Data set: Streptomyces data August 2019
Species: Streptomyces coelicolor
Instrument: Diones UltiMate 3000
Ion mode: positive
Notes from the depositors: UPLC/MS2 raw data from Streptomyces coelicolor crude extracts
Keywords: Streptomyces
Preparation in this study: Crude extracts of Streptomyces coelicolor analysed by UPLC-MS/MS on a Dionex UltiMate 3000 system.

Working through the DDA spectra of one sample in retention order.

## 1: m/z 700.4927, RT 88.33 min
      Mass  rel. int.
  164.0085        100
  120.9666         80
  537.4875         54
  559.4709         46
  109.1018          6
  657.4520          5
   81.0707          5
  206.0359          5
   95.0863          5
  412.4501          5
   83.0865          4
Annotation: Likely formula C36H72NO8P ([M+Na]+, ion C36H72NNaO8P+). Likely class: Glycerophospholipids. Confidence 0.99.
Peak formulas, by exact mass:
  657.4520 = C34H67NaO8P+
  537.4875 = C32H66NaO4+
  164.0085 = C2H8NNaO4P+
  109.1018 = C8H13+
  95.0863 = C7H11+
  83.0865 = C6H11+
  81.0707 = C6H9+

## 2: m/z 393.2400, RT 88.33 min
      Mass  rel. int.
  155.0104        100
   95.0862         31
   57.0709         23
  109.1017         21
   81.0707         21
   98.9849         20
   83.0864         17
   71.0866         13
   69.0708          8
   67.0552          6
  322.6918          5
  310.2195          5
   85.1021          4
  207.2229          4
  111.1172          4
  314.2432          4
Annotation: The ion is C19H38O6P+. Likely class: Glycerophospholipids. Confidence 1.00.
Peak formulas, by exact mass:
  155.0104 = C3H8O5P+
  111.1172 = C8H15+
  109.1017 = C8H13+
  98.9849 = H4O4P+
  95.0862 = C7H11+
  85.1021 = C6H13+
  83.0864 = C6H11+
  81.0707 = C6H9+
  71.0866 = C5H11+
  69.0708 = C5H9+
  67.0552 = C5H7+
  57.0709 = C4H9+
Structure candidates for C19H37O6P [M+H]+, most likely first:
  CPA(16:0/0:0), CCCCCCCCCCCCCCCC(=O)OCC1COP(=O)(O)O1 0.30
  other 0.70

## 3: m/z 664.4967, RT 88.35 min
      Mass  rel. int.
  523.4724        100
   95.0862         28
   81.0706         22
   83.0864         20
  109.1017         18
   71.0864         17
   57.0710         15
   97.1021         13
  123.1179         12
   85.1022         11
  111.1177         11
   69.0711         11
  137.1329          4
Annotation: Level 3: PE 30:0 | C35H70NO8P | [M+H]+.
Peak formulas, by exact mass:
  137.1329 = C10H17+
  123.1179 = C9H15+
  111.1177 = C8H15+
  109.1017 = C8H13+
  97.1021 = C7H13+
  95.0862 = C7H11+
  85.1022 = C6H13+
  83.0864 = C6H11+
  81.0706 = C6H9+
  71.0864 = C5H11+
  69.0711 = C5H9+
  57.0710 = C4H9+

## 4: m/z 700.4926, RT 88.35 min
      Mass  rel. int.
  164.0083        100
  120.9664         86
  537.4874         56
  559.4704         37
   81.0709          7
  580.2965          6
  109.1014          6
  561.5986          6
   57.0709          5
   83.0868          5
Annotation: Likely formula C36H72NO8P ([M+Na]+, ion C36H72NNaO8P+). Confidence 0.97.
Peak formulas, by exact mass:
  537.4874 = C32H66NaO4+
  164.0083 = C2H8NNaO4P+
  109.1014 = C8H13+
  83.0868 = C6H11+
  81.0709 = C6H9+
  57.0709 = C4H9+

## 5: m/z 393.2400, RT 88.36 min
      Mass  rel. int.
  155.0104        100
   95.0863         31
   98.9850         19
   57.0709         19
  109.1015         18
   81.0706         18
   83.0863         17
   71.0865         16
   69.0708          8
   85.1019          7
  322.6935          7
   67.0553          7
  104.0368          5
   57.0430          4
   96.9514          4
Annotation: The ion is C19H38O6P+. Confidence 1.00.
Peak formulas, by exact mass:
  155.0104 = C3H8O5P+
  109.1015 = C8H13+
  98.9850 = H4O4P+
  95.0863 = C7H11+
  85.1019 = C6H13+
  83.0863 = C6H11+
  81.0706 = C6H9+
  71.0865 = C5H11+
  69.0708 = C5H9+
  67.0553 = C5H7+
  57.0709 = C4H9+
Structure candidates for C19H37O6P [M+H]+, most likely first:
  CPA(16:0/0:0), CCCCCCCCCCCCCCCC(=O)OCC1COP(=O)(O)O1 0.30
  other 0.70

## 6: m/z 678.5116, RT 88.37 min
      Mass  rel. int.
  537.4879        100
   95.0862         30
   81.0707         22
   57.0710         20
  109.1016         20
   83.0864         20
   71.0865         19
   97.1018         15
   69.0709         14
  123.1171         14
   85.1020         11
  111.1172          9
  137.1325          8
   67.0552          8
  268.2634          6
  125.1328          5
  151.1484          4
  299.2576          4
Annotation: PE 31:0, C36H72NO8P, [M+H]+; phosphatidylethanolamine by its class-specific fragments.
Peak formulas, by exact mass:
  151.1484 = C11H19+
  137.1325 = C10H17+
  125.1328 = C9H17+
  123.1171 = C9H15+
  111.1172 = C8H15+
  109.1016 = C8H13+
  97.1018 = C7H13+
  95.0862 = C7H11+
  85.1020 = C6H13+
  83.0864 = C6H11+
  81.0707 = C6H9+
  71.0865 = C5H11+
  69.0709 = C5H9+
  67.0552 = C5H7+
  57.0710 = C4H9+

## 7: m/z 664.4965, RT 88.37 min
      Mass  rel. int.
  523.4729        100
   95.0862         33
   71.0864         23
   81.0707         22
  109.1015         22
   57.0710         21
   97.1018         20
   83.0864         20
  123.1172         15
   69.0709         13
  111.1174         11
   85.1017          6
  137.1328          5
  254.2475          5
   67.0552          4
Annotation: Fragments are those of a phosphatidylethanolamine. Mass fits PE 30:0, C35H70NO8P, as [M+H]+.
Peak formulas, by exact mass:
  137.1328 = C10H17+
  123.1172 = C9H15+
  111.1174 = C8H15+
  109.1015 = C8H13+
  97.1018 = C7H13+
  95.0862 = C7H11+
  85.1017 = C6H13+
  83.0864 = C6H11+
  81.0707 = C6H9+
  71.0864 = C5H11+
  69.0709 = C5H9+
  67.0552 = C5H7+
  57.0710 = C4H9+

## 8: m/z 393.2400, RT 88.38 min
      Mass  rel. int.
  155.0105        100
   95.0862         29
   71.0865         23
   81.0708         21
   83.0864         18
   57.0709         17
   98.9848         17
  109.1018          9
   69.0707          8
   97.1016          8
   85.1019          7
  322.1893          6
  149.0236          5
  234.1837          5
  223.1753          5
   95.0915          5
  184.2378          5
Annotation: The ion is C19H38O6P+. Likely class: Glycerophospholipids. Confidence 1.00.
Peak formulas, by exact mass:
  155.0105 = C3H8O5P+
  149.0236 = C8H5O3+
  109.1018 = C8H13+
  98.9848 = H4O4P+
  97.1016 = C7H13+
  95.0862 = C7H11+
  85.1019 = C6H13+
  83.0864 = C6H11+
  81.0708 = C6H9+
  71.0865 = C5H11+
  69.0707 = C5H9+
  57.0709 = C4H9+
Structure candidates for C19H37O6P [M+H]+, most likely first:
  CPA(16:0/0:0), CCCCCCCCCCCCCCCC(=O)OCC1COP(=O)(O)O1 0.30
  other 0.70
